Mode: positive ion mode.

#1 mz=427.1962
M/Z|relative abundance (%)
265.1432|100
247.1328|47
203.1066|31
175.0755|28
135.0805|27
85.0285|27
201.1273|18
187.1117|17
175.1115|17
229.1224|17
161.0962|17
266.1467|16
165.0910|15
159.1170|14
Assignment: Level 3: related to the [M+H]+ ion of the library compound, CC(C=CC1(O)C2(C)COC1(C)CC(OC1OC(CO)C(O)C(O)C1O)C2)=CC(=O)O, with -H2O (-18.0106 Da). That gives C21H31O9+. The formula is firmer than the structure. RT = 86 s.
Fragment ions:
- m/z 85.0285 C4H5O2+
- m/z 159.1170 C12H15+
- m/z 161.0962 C11H13O+
- m/z 175.0755 C11H11O2+
- m/z 187.1117 C13H15O+
- m/z 201.1273 C14H17O+
- m/z 229.1224 C15H17O2+ (C6H14O7 lost)
- m/z 247.1328 C15H19O3+ (C6H12O6 lost)
- m/z 265.1432 C15H21O4+ (C6H10O5 lost)

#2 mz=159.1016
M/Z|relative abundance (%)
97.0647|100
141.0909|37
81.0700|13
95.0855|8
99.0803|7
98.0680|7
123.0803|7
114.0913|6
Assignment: Ion C8H15O3+, likely [M+H]+ of C8H14O3; structure open. RT = 60 s.
Fragment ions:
- m/z 81.0700 C6H9+ (C2H6O3 lost)
- m/z 95.0855 C7H11+ (CH2O2 + H2O lost)
- m/z 97.0647 C6H9O+ (C2H6O2 lost)
- m/z 99.0803 C6H11O+ (C2H4O2 lost)
- m/z 141.0909 C8H13O2+ (H2O lost)

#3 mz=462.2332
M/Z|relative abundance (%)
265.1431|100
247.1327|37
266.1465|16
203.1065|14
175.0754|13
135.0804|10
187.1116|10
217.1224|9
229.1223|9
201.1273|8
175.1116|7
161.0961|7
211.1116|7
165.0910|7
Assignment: Ion C21H36NO10+, likely [M+NH4]+ of C21H32O10; structure open. Likely class: Prenol lipids. RT = 86 s.
Fragment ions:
- m/z 161.0961 C11H13O+
- m/z 165.0910 C10H13O2+
- m/z 175.0754 C11H11O2+
- m/z 175.1116 C12H15O+
- m/z 187.1116 C13H15O+
- m/z 201.1273 C14H17O+
- m/z 203.1065 C13H15O2+
- m/z 211.1116 C15H15O+
- m/z 217.1224 C14H17O2+
- m/z 229.1223 C15H17O2+
- m/z 247.1327 C15H19O3+
- m/z 265.1431 C15H21O4+ (C6H15NO6 lost)
Possible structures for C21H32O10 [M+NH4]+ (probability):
- dihydrophaseic acid 4-O-glucoside, CC(C=CC1(O)C2(C)COC1(C)CC(OC1OC(CO)C(O)C(O)C1O)C2)=CC(=O)O 0.28
- CC1C2(OC3OC(CO)C(O)C(O)C3O)CC34CC(=O)OC3(CC(O)C4C)C1(C)CO2 0.05
- something else 0.67

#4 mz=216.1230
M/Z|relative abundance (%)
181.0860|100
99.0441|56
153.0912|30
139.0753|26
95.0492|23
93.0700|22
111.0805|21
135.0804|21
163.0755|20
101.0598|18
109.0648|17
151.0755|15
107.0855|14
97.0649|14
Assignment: Ion C10H18NO4+, likely [M+NH4]+ of C10H14O4; structure open. RT = 75 s.
Fragment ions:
- m/z 93.0700 C7H9+ (C3H9NO4 lost)
- m/z 95.0492 C6H7O+ (C4H11NO3 lost)
- m/z 97.0649 C6H9O+ (C4H9NO3 lost)
- m/z 99.0441 C5H7O2+ (C5H11NO2 lost)
- m/z 101.0598 C5H9O2+ (C5H9NO2 lost)
- m/z 107.0855 C8H11+ (C2H7NO4 lost)
- m/z 109.0648 C7H9O+ (C3H9NO3 lost)
- m/z 111.0805 C7H11O+ (C3H7NO3 lost)
- m/z 139.0753 C8H11O2+ (C2H7NO2 lost)
- m/z 151.0755 C9H11O2+ (CH7NO2 lost)
- m/z 153.0912 C9H13O2+ (CH5NO2 lost)
- m/z 163.0755 C10H11O2+ (2 H2O + NH3 lost)
- m/z 181.0860 C10H13O3+ (H2O + NH3 lost)
Possible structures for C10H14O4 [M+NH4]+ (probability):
- 1-(2-methyl-5-oxooxolan-2-yl)pentane-1,4-dione, CC(=O)CCC(=O)C1(C)CCC(=O)O1 0.23
- CC1C2OC3(C)CC(=O)C1CC3(O)O2 0.03
- something else 0.74

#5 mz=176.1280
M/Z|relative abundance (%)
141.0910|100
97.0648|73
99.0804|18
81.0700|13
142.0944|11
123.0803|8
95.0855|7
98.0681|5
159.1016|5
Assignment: Ion C8H18NO3+, likely [M+NH4]+ of C8H14O3; structure open. RT = 61 s.
Fragment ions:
- m/z 81.0700 C6H9+ (C2H9NO3 lost)
- m/z 95.0855 C7H11+ (CH7NO3 lost)
- m/z 97.0648 C6H9O+ (C2H9NO2 lost)
- m/z 99.0804 C6H11O+ (C2H7NO2 lost)
- m/z 141.0910 C8H13O2+ (H2O + NH3 lost)
- m/z 159.1016 C8H15O3+ (NH3 lost)
Possible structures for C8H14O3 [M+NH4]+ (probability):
- 5-ethyl-5-[(1R)-1-hydroxyethyl]oxolan-2-one, CCC1(C(C)O)CCC(=O)O1 0.05
- 4-ethyl-5-oxohexanoic acid, CCC(CCC(=O)O)C(C)=O 0.05
- 6-(1-hydroxyethyl)-5-methyloxan-2-one, CC(O)C1OC(=O)CCC1C 0.04
- something else 0.86

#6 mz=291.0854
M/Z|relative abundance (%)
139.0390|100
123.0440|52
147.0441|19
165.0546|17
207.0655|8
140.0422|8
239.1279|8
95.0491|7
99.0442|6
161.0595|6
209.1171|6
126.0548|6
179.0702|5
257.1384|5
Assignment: Formula C15H14O6, ion [M+H]+. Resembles epicatechin (c12c(O)cc(O)cc1OC(c1ccc(O)c(O)c1)C(O)C2) but not peak for peak; possibly an isomer. Could also be 3`,4,4`,5,7-Pentahydroxyflavan (Oc1cc(O)c2c(c1)OC(c1ccc(O)c(O)c1)CC2O). (Flavonoids). RT = 62 s.
Fragment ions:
- m/z 95.0491 C6H7O+ (C9H8O5 lost)
- m/z 123.0440 C7H7O2+ (C8H8O4 lost)
- m/z 139.0390 C7H7O3+ (C8H8O3 lost)
- m/z 147.0441 C9H7O2+ (C6H8O4 lost)
- m/z 161.0595 C10H9O2+ (C5H6O4 lost)
- m/z 165.0546 C9H9O3+ (C6H6O3 lost)
- m/z 179.0702 C10H11O3+ (C5H4O3 lost)
- m/z 207.0655 C11H11O4+ (C4H4O2 lost)

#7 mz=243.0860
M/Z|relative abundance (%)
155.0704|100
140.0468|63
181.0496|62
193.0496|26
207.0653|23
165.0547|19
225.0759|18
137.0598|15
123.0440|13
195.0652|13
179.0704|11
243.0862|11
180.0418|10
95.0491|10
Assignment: Ion C11H15O6+, likely [M+H]+ of C11H14O6; structure open. Likely class: Organooxygen compounds. RT = 63 s.
Fragment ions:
- m/z 95.0491 C6H7O+ (C5H8O5 lost)
- m/z 123.0440 C7H7O2+ (C4H8O4 lost)
- m/z 137.0598 C8H9O2+ (C3H6O4 lost)
- m/z 140.0468 C7H8O3+•
- m/z 155.0704 C8H11O3+ (C3H4O3 lost)
- m/z 165.0547 C9H9O3+ (C2H6O3 lost)
- m/z 179.0704 C10H11O3+ (CH2O2 + H2O lost)
- m/z 180.0418 C9H8O4+•
- m/z 181.0496 C9H9O4+ (C2H6O2 lost)
- m/z 193.0496 C10H9O4+ (CH6O2 lost)
- m/z 195.0652 C10H11O4+ (CH4O2 lost)
- m/z 207.0653 C11H11O4+ (2 H2O lost)
- m/z 225.0759 C11H13O5+ (H2O lost)
- m/z 243.0862 C11H15O6+ precursor
Possible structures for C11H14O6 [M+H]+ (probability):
- 2,3-dihydroxy-1-(4-hydroxy-3,5-dimethoxyphenyl)propan-1-one, COc1cc(C(=O)C(O)CO)cc(OC)c1O 0.48
- methyl 2-hydroxy-2-(4-hydroxy-3,5-dimethoxyphenyl)acetate, COC(=O)C(O)c1cc(OC)c(O)c(OC)c1 0.04
- something else 0.48

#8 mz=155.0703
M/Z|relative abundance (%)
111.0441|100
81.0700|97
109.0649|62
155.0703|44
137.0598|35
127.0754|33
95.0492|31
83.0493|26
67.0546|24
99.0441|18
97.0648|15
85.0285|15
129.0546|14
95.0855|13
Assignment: Composition C8H11O3+; not identified further. RT = 67 s.
Fragment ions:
- m/z 67.0546 C5H7+ (C3H4O3 lost)
- m/z 81.0700 C6H9+ (C2H2O3 lost)
- m/z 83.0493 C5H7O+ (C3H4O2 lost)
- m/z 85.0285 C4H5O2+ (C4H6O lost)
- m/z 95.0492 C6H7O+ (C2H4O2 lost)
- m/z 97.0648 C6H9O+ (C2H2O2 lost)
- m/z 99.0441 C5H7O2+ (C3H4O lost)
- m/z 109.0649 C7H9O+ (CH2O2 lost)
- m/z 111.0441 C6H7O2+ (C2H4O lost)
- m/z 127.0754 C7H11O2+ (CO lost)
- m/z 129.0546 C6H9O3+ (C2H2 lost)
- m/z 137.0598 C8H9O2+ (H2O lost)
- m/z 155.0703 C8H11O3+ precursor

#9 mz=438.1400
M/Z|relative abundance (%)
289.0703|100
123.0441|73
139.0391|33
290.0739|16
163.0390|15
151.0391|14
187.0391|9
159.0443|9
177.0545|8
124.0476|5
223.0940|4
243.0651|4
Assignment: Ion C20H24NO10+, likely [M+NH4]+ of C20H20O10; structure open. Likely class: Flavonoids. RT = 80 s.
Fragment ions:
- m/z 123.0441 C7H7O2+
- m/z 139.0391 C7H7O3+
- m/z 151.0391 C8H7O3+
- m/z 159.0443 C10H7O2+
- m/z 163.0390 C9H7O3+
- m/z 177.0545 C10H9O3+
- m/z 187.0391 C11H7O3+
- m/z 243.0651 C14H11O4+ (C6H13NO6 lost)
- m/z 289.0703 C15H13O6+ (C5H11NO4 lost)

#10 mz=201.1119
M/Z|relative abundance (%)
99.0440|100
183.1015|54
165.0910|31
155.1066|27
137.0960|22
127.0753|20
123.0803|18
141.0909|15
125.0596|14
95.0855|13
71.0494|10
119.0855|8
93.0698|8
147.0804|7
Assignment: Composition C10H17O4+; not identified further. RT = 86 s.
Fragment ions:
- m/z 71.0494 C4H7O+ (C6H10O3 lost)
- m/z 93.0698 C7H9+ (C3H8O4 lost)
- m/z 95.0855 C7H11+ (C3H6O4 lost)
- m/z 99.0440 C5H7O2+ (C5H10O2 lost)
- m/z 119.0855 C9H11+ (CH6O4 lost)
- m/z 125.0596 C7H9O2+ (C3H8O2 lost)
- m/z 127.0753 C7H11O2+ (C3H6O2 lost)
- m/z 137.0960 C9H13O+ (CH2O2 + H2O lost)
- m/z 141.0909 C8H13O2+ (C2H4O2 lost)
- m/z 147.0804 C10H11O+ (3 H2O lost)
- m/z 155.1066 C9H15O2+ (CH2O2 lost)
- m/z 165.0910 C10H13O2+ (2 H2O lost)
- m/z 183.1015 C10H15O3+ (H2O lost)

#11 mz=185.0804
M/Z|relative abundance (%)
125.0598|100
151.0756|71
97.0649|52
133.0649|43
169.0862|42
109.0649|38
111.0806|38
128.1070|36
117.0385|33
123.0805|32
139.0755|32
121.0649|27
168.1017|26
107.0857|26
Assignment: Composition C9H13O4+; not identified further. RT = 67 s.
Fragment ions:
- m/z 97.0649 C6H9O+ (C3H4O3 lost)
- m/z 107.0857 C8H11+ (CH2O4 lost)
- m/z 109.0649 C7H9O+ (C2H4O3 lost)
- m/z 111.0806 C7H11O+ (C2H2O3 lost)
- m/z 121.0649 C8H9O+ (CH2O2 + H2O lost)
- m/z 125.0598 C7H9O2+ (C2H4O2 lost)
- m/z 139.0755 C8H11O2+ (CH2O2 lost)

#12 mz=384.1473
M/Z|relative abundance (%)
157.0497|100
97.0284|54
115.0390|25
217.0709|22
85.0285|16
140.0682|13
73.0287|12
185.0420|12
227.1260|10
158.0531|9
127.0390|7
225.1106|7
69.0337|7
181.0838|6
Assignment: Ion C14H26NO11+, likely [M+NH4]+ of C14H22O11; structure open. Likely class: Organooxygen compounds. RT = 63 s.
Fragment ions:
- m/z 69.0337 C4H5O+
- m/z 73.0287 C3H5O2+
- m/z 85.0285 C4H5O2+
- m/z 97.0284 C5H5O2+
- m/z 115.0390 C5H7O3+
- m/z 127.0390 C6H7O3+
- m/z 157.0497 C7H9O4+
- m/z 217.0709 C9H13O6+ (C5H13NO5 lost)
- m/z 225.1106 C12H17O4+ (C2H9NO7 lost)
- m/z 227.1260 C12H19O4+ (C2H7NO7 lost)

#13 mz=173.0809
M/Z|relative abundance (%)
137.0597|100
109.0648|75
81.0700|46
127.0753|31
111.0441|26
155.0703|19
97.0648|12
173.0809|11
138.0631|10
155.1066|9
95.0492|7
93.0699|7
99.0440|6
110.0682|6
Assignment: Composition C8H13O4+; not identified further. RT = 73 s.
Fragment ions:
- m/z 81.0700 C6H9+ (C2H4O4 lost)
- m/z 93.0699 C7H9+ (CH4O4 lost)
- m/z 95.0492 C6H7O+ (C2H6O3 lost)
- m/z 97.0648 C6H9O+ (C2H4O3 lost)
- m/z 99.0440 C5H7O2+ (C3H6O2 lost)
- m/z 109.0648 C7H9O+ (CH2O2 + H2O lost)
- m/z 111.0441 C6H7O2+ (C2H6O2 lost)
- m/z 127.0753 C7H11O2+ (CH2O2 lost)
- m/z 137.0597 C8H9O2+ (2 H2O lost)
- m/z 155.0703 C8H11O3+ (H2O lost)
- m/z 173.0809 C8H13O4+ precursor

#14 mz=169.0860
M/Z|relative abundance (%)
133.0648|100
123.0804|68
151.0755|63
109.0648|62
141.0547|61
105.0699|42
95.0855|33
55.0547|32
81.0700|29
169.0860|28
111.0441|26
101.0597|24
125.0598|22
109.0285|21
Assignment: Composition C9H13O3+; not identified further. RT = 68 s.
Fragment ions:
- m/z 55.0547 C4H7+ (C5H6O3 lost)
- m/z 81.0700 C6H9+ (C3H4O3 lost)
- m/z 95.0855 C7H11+ (C2H2O3 lost)
- m/z 101.0597 C5H9O2+ (C4H4O lost)
- m/z 105.0699 C8H9+ (CH2O2 + H2O lost)
- m/z 109.0285 C6H5O2+ (C3H8O lost)
- m/z 109.0648 C7H9O+ (C2H4O2 lost)
- m/z 111.0441 C6H7O2+ (C3H6O lost)
- m/z 125.0598 C7H9O2+ (C2H4O lost)
- m/z 133.0648 C9H9O+ (2 H2O lost)
- m/z 141.0547 C7H9O3+ (C2H4 lost)
- m/z 151.0755 C9H11O2+ (H2O lost)
- m/z 169.0860 C9H13O3+ precursor

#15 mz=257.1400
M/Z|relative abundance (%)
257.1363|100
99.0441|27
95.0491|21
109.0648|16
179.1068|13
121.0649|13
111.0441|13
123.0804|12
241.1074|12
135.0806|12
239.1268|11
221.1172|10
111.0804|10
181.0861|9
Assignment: Composition C13H21O5+; not identified further. This ion alone may not settle the call. RT = 83 s.
Fragment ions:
- m/z 95.0491 C6H7O+ (C7H14O4 lost)
- m/z 99.0441 C5H7O2+ (C8H14O3 lost)
- m/z 109.0648 C7H9O+ (C6H12O4 lost)
- m/z 111.0441 C6H7O2+ (C7H14O3 lost)
- m/z 111.0804 C7H11O+ (C6H10O4 lost)
- m/z 121.0649 C8H9O+ (C5H12O4 lost)
- m/z 179.1068 C11H15O2+ (C2H6O3 lost)
- m/z 181.0861 C10H13O3+ (C3H8O2 lost)
- m/z 221.1172 C13H17O3+ (2 H2O lost)
- m/z 239.1268 C13H19O4+ (H2O lost)
- m/z 241.1074 C12H17O5+ (CH4 lost)
- m/z 257.1363 C13H21O5+ precursor

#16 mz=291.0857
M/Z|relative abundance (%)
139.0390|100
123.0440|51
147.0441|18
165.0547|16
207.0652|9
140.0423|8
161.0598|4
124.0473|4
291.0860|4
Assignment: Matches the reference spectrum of epicatechin. Formula C15H14O6, ion [M+H]+, structure Oc1cc(O)c2c(c1)OC(c1ccc(O)c(O)c1)C(O)C2. Alternative with the same formula: 3`,4,4`,5,7-Pentahydroxyflavan (Oc1cc(O)c2c(c1)OC(c1ccc(O)c(O)c1)CC2O). Belongs to Phenylpropanoids and polyketides > Flavonoids. RT = 84 s.
Fragment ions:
- m/z 123.0440 C7H7O2+ (C8H8O4 lost)
- m/z 139.0390 C7H7O3+ (C8H8O3 lost)
- m/z 147.0441 C9H7O2+ (C6H8O4 lost)
- m/z 161.0598 C10H9O2+ (C5H6O4 lost)
- m/z 165.0547 C9H9O3+ (C6H6O3 lost)
- m/z 207.0652 C11H11O4+ (C4H4O2 lost)
- m/z 291.0860 C15H15O6+ precursor

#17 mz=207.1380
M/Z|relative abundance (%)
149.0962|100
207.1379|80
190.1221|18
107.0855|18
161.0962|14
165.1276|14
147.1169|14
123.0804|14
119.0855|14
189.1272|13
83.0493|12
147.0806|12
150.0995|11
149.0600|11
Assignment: Composition C13H19O2+; not identified further. RT = 87 s.
Fragment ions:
- m/z 83.0493 C5H7O+ (C8H12O lost)
- m/z 107.0855 C8H11+ (C5H8O2 lost)
- m/z 119.0855 C9H11+ (C4H8O2 lost)
- m/z 147.0806 C10H11O+ (C3H8O lost)
- m/z 147.1169 C11H15+ (C2H4O2 lost)
- m/z 149.0600 C9H9O2+ (C4H10 lost)
- m/z 161.0962 C11H13O+ (C2H6O lost)
- m/z 165.1276 C11H17O+ (C2H2O lost)
- m/z 189.1272 C13H17O+ (H2O lost)
- m/z 207.1379 C13H19O2+ precursor

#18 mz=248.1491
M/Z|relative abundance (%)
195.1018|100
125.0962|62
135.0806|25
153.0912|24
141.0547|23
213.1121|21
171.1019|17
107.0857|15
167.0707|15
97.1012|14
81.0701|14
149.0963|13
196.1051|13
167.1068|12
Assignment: Ion C11H22NO5+, likely [M+NH4]+ of C11H18O5; structure open. RT = 72 s.
Fragment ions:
- m/z 81.0701 C6H9+ (C5H13NO5 lost)
- m/z 97.1012 C7H13+ (C4H9NO5 lost)
- m/z 107.0857 C8H11+ (C3H11NO5 lost)
- m/z 153.0912 C9H13O2+ (C2H9NO3 lost)
- m/z 167.0707 C9H11O3+ (C2H11NO2 lost)
- m/z 167.1068 C10H15O2+ (CH7NO3 lost)
- m/z 171.1019 C9H15O3+ (C2H7NO2 lost)
- m/z 195.1018 C11H15O3+ (2 H2O + NH3 lost)
- m/z 213.1121 C11H17O4+ (H2O + NH3 lost)

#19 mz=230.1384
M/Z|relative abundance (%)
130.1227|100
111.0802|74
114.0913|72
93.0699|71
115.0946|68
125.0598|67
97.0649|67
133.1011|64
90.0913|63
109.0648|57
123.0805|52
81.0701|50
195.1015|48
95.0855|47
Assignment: Composition C11H20NO4+; not identified further. RT = 60 s.
Fragment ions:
- m/z 81.0701 C6H9+ (C5H11NO4 lost)
- m/z 93.0699 C7H9+ (C4H11NO4 lost)
- m/z 95.0855 C7H11+ (C4H9NO4 lost)
- m/z 97.0649 C6H9O+ (C5H11NO3 lost)
- m/z 109.0648 C7H9O+ (C4H11NO3 lost)
- m/z 111.0802 C7H11O+ (C4H9NO3 lost)
- m/z 125.0598 C7H9O2+ (C4H11NO2 lost)
- m/z 195.1015 C11H15O3+ (H2O + NH3 lost)

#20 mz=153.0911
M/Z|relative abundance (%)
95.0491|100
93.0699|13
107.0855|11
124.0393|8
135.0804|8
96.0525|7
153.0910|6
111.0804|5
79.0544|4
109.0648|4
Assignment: Composition C9H13O2+; not identified further. RT = 81 s.
Fragment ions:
- m/z 79.0544 C6H7+ (C3H6O2 lost)
- m/z 93.0699 C7H9+ (C2H4O2 lost)
- m/z 95.0491 C6H7O+ (C3H6O lost)
- m/z 107.0855 C8H11+ (CH2O2 lost)
- m/z 109.0648 C7H9O+ (C2H4O lost)
- m/z 111.0804 C7H11O+ (C2H2O lost)
- m/z 153.0910 C9H13O2+ precursor

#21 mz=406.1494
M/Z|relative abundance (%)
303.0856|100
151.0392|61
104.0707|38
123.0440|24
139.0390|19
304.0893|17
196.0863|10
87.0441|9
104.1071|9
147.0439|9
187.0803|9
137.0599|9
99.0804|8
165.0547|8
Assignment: Ion C20H24NO8+, likely [M+H]+ of C20H23NO8; structure open. Likely class: Flavonoids. RT = 80 s.
Fragment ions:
- m/z 87.0441 C4H7O2+
- m/z 99.0804 C6H11O+
- m/z 104.0707 C4H10NO2+
- m/z 104.1071 C5H14NO+
- m/z 123.0440 C7H7O2+
- m/z 137.0599 C8H9O2+
- m/z 139.0390 C7H7O3+
- m/z 147.0439 C9H7O2+
- m/z 151.0392 C8H7O3+
- m/z 165.0547 C9H9O3+
- m/z 303.0856 C16H15O6+ (C4H9NO2 lost)
Possible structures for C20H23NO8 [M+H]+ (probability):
- O=C(O)CCCNCc1c(O)cc(O)c2c1OC(c1ccc(O)c(O)c1)C(O)C2 (in silico) 0.20
- something else 0.80

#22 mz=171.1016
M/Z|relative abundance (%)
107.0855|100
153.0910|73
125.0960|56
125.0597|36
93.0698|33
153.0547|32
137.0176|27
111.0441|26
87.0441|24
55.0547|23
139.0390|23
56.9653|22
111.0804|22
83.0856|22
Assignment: Composition C9H15O3+; not identified further. RT = 63 s.
Fragment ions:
- m/z 55.0547 C4H7+ (C5H8O3 lost)
- m/z 83.0856 C6H11+ (C3H4O3 lost)
- m/z 87.0441 C4H7O2+ (C5H8O lost)
- m/z 93.0698 C7H9+ (C2H6O3 lost)
- m/z 107.0855 C8H11+ (CH2O2 + H2O lost)
- m/z 111.0441 C6H7O2+ (C3H8O lost)
- m/z 111.0804 C7H11O+ (C2H4O2 lost)
- m/z 125.0597 C7H9O2+ (C2H6O lost)
- m/z 153.0910 C9H13O2+ (H2O lost)

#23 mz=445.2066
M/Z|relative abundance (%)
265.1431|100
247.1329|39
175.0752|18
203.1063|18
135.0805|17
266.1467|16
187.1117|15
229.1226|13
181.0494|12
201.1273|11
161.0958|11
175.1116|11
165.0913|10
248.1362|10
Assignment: [M+H]+ of C21H32O10; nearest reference CC(C=CC1(O)C2(C)COC1(C)CC(OC1OC(CO)C(O)C(O)C1O)C2)=CC(=O)O, or a close isomer. Belongs to Prenol lipids. RT = 87 s.
Fragment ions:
- m/z 161.0958 C11H13O+
- m/z 175.0752 C11H11O2+
- m/z 187.1117 C13H15O+
- m/z 201.1273 C14H17O+
- m/z 229.1226 C15H17O2+
- m/z 247.1329 C15H19O3+ (C6H14O7 lost)
- m/z 265.1431 C15H21O4+ (C6H12O6 lost)

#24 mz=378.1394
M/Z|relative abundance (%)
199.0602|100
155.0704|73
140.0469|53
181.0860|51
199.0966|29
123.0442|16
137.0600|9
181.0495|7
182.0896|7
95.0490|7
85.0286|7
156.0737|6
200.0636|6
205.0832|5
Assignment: Glucosyringic acid, COc1cc(C(=O)O)cc(OC)c1OC1OC(CO)C(O)C(O)C1O or a close isomer (C15H20O10, [M+NH4]+). Likely class: Tannins. RT = 71 s.
Fragment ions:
- m/z 85.0286 C4H5O2+
- m/z 95.0490 C6H7O+
- m/z 123.0442 C7H7O2+
- m/z 137.0600 C8H9O2+
- m/z 140.0469 C7H8O3+•
- m/z 155.0704 C8H11O3+
- m/z 181.0495 C9H9O4+ (C6H15NO6 lost)
- m/z 181.0860 C10H13O3+ (C5H11NO7 lost)
- m/z 199.0602 C9H11O5+ (C6H13NO5 lost)
- m/z 199.0966 C10H15O4+ (C5H9NO6 lost)
Possible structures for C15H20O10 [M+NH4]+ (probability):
- Glucosyringic acid, COc1cc(C(=O)O)cc(OC)c1OC1OC(CO)C(O)C(O)C1O 0.35
- Benzoic acid + 1O, 2MeO, O-Hex, COc1cc(C(=O)OC2OC(CO)C(O)C(O)C2O)cc(OC)c1O 0.18
- something else 0.47

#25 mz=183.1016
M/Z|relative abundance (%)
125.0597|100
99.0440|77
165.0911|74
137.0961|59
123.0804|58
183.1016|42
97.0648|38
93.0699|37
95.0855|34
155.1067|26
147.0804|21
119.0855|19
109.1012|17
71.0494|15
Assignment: Composition C10H15O3+; not identified further. RT = 84 s.
Fragment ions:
- m/z 71.0494 C4H7O+ (C6H8O2 lost)
- m/z 93.0699 C7H9+ (C3H6O3 lost)
- m/z 95.0855 C7H11+ (C3H4O3 lost)
- m/z 97.0648 C6H9O+ (C4H6O2 lost)
- m/z 99.0440 C5H7O2+ (C5H8O lost)
- m/z 109.1012 C8H13+ (C2H2O3 lost)
- m/z 119.0855 C9H11+ (CH2O2 + H2O lost)
- m/z 125.0597 C7H9O2+ (C3H6O lost)
- m/z 137.0961 C9H13O+ (CH2O2 lost)
- m/z 147.0804 C10H11O+ (2 H2O lost)
- m/z 155.1067 C9H15O2+ (CO lost)
- m/z 165.0911 C10H13O2+ (H2O lost)
- m/z 183.1016 C10H15O3+ precursor

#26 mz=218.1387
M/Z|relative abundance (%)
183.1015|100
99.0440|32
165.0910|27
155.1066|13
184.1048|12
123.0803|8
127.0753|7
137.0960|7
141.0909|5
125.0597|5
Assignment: Ion C10H20NO4+, likely [M+NH4]+ of C10H16O4; structure open. RT = 85 s.
Fragment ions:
- m/z 99.0440 C5H7O2+ (C5H13NO2 lost)
- m/z 125.0597 C7H9O2+ (C3H11NO2 lost)
- m/z 127.0753 C7H11O2+ (C3H9NO2 lost)
- m/z 137.0960 C9H13O+ (CH7NO3 lost)
- m/z 141.0909 C8H13O2+ (C2H7NO2 lost)
- m/z 155.1066 C9H15O2+ (CH5NO2 lost)
- m/z 165.0910 C10H13O2+ (2 H2O + NH3 lost)
- m/z 183.1015 C10H15O3+ (H2O + NH3 lost)
Possible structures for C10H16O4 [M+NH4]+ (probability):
- 6,9-dioxo-decanoic acid, CC(=O)CCC(=O)CCCCC(=O)O 0.18
- something else 0.82

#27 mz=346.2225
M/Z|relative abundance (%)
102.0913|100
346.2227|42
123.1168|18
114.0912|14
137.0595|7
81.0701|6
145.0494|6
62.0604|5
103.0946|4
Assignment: Ion C17H32NO6+, likely [M+H]+ of C17H31NO6; structure open. RT = 60 s.
Fragment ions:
- m/z 62.0604 C2H8NO+
- m/z 81.0701 C6H9+
- m/z 102.0913 C5H12NO+
- m/z 114.0912 C6H12NO+
- m/z 123.1168 C9H15+
- m/z 137.0595 C8H9O2+
- m/z 145.0494 C6H9O4+
- m/z 346.2227 C17H32NO6+ precursor
Possible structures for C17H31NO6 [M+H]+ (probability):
- CC1(C)CC(OC(=O)CCC(=O)OCCO)CC(C)(C)N1CCO (in silico) 0.16
- CC1(C)CC(OCCOC(=O)CCC(=O)O)CC(C)(C)N1CCO (in silico) 0.05
- something else 0.79

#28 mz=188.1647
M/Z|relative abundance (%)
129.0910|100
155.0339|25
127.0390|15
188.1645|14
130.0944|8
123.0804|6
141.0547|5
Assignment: Ion C10H22NO2+, likely [M]+ of C10H22NO2; structure open. Likely class: Organonitrogen compounds. RT = 85 s.
Fragment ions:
- m/z 129.0910 C7H13O2+ (C3H9N lost)
- m/z 188.1645 C10H22NO2+ precursor
Possible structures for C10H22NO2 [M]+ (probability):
- trimethyl-[2-(3-methylbutanoyloxy)ethyl]azanium, CC(C)CC(=O)OCC[N+](C)(C)C 0.16
- trimethyl(2-pentanoyloxyethyl)azanium, CCCCC(=O)OCC[N+](C)(C)C 0.08
- something else 0.76

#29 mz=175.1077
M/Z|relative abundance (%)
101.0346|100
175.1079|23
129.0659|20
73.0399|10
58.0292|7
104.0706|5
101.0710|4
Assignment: Ion C7H15N2O3+, likely [M+H]+ of C7H14N2O3; structure open. RT = 82 s.
Fragment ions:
- m/z 58.0292 C2H4NO+ (C5H11NO2 lost)
- m/z 73.0399 C2H5N2O+ (C5H10O2 lost)
- m/z 101.0346 C3H5N2O2+ (C4H10O lost)
- m/z 101.0710 C4H9N2O+ (C3H6O2 lost)
- m/z 104.0706 C4H10NO2+ (C3H5NO lost)
- m/z 129.0659 C5H9N2O2+ (C2H6O lost)
- m/z 175.1079 C7H15N2O3+ precursor
Possible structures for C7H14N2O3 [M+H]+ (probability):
- 4,5-diethoxyimidazolidin-2-one, CCOC1NC(=O)NC1OCC 0.34
- something else 0.66

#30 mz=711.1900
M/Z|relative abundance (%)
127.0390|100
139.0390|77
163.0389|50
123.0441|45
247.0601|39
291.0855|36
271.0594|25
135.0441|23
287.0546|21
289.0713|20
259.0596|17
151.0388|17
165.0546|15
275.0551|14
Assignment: Ion C35H35O16+, likely [M+H]+ of C35H34O16; structure open. Likely class: Flavonoids. RT = 85 s.
Fragment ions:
- m/z 123.0441 C7H7O2+
- m/z 127.0390 C6H7O3+
- m/z 135.0441 C8H7O2+
- m/z 139.0390 C7H7O3+
- m/z 151.0388 C8H7O3+
- m/z 163.0389 C9H7O3+
- m/z 165.0546 C9H9O3+
- m/z 247.0601 C13H11O5+
- m/z 259.0596 C14H11O5+
- m/z 271.0594 C15H11O5+
- m/z 275.0551 C14H11O6+
- m/z 287.0546 C15H11O6+
- m/z 289.0713 C15H13O6+
- m/z 291.0855 C15H15O6+
Possible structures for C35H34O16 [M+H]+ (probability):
- Oc1cc(O)c2c(c1)OC(c1ccc(O)c(O)c1)C(OC1OCC(O)C(O)C1O)C2c1c(O)cc(O)c2c1OC(c1ccc(O)c(O)c1)C(O)C2 (in silico) 0.16
- Oc1cc(O)c2c(c1)OC(c1ccc(O)c(O)c1)C(O)C2c1c(OC2OCC(O)C(O)C2O)cc(O)c2c1OC(c1ccc(O)c(O)c1)C(O)C2 0.06
- something else 0.78

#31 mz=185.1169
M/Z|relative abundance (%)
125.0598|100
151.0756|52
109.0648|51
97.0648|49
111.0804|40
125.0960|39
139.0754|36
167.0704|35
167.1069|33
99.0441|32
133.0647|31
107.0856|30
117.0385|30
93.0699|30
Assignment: Ion C10H17O3+, likely [M+H]+ of C10H16O3; structure open. RT = 70 s.
Fragment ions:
- m/z 93.0699 C7H9+ (C3H8O3 lost)
- m/z 97.0648 C6H9O+ (C4H8O2 lost)
- m/z 99.0441 C5H7O2+ (C5H10O lost)
- m/z 107.0856 C8H11+ (C2H6O3 lost)
- m/z 109.0648 C7H9O+ (C3H8O2 lost)
- m/z 111.0804 C7H11O+ (C3H6O2 lost)
- m/z 125.0598 C7H9O2+ (C3H8O lost)
- m/z 133.0647 C9H9O+ (CH8O2 lost)
- m/z 139.0754 C8H11O2+ (C2H6O lost)
- m/z 151.0756 C9H11O2+ (CH6O lost)
- m/z 167.1069 C10H15O2+ (H2O lost)

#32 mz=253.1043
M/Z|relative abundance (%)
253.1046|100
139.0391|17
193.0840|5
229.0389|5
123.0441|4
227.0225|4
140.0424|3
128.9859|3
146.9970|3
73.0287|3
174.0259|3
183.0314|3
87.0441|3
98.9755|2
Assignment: Ion C11H18NaO5+, likely [M+Na]+ of C11H18O5; structure open. RT = 74 s.
Fragment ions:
- m/z 73.0287 C3H5O2+ (C8H13NaO3 lost)
- m/z 87.0441 C4H7O2+ (C7H11NaO3 lost)
- m/z 123.0441 C7H7O2+ (C4H11NaO3 lost)
- m/z 139.0391 C7H7O3+ (C4H11NaO2 lost)
- m/z 193.0840 C9H14NaO3+ (C2H4O2 lost)
- m/z 253.1046 C11H18NaO5+ precursor

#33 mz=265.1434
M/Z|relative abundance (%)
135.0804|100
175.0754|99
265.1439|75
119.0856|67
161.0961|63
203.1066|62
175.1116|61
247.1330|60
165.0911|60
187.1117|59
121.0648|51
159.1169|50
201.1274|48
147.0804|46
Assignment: Composition C15H21O4+; not identified further. RT = 84 s.
Fragment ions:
- m/z 119.0856 C9H11+ (C6H10O4 lost)
- m/z 121.0648 C8H9O+ (C7H12O3 lost)
- m/z 147.0804 C10H11O+ (C5H10O3 lost)
- m/z 159.1169 C12H15+ (C3H6O4 lost)
- m/z 161.0961 C11H13O+ (C4H8O3 lost)
- m/z 165.0911 C10H13O2+ (C5H8O2 lost)
- m/z 175.0754 C11H11O2+ (C4H10O2 lost)
- m/z 175.1116 C12H15O+ (C3H6O3 lost)
- m/z 187.1117 C13H15O+ (C2H6O3 lost)
- m/z 201.1274 C14H17O+ (CH2O2 + H2O lost)
- m/z 203.1066 C13H15O2+ (C2H6O2 lost)
- m/z 247.1330 C15H19O3+ (H2O lost)
- m/z 265.1439 C15H21O4+ precursor

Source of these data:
Organism: Homo sapiens
Mass spectrometer: Q Exactive
Study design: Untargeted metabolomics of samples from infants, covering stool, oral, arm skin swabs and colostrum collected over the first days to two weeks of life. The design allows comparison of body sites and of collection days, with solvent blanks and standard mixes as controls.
This injection: material: oral cavity swab; time: day 2; method: C18 reverse phase, positive ESI, Q Exactive; extract: ethanol-water (9:1)
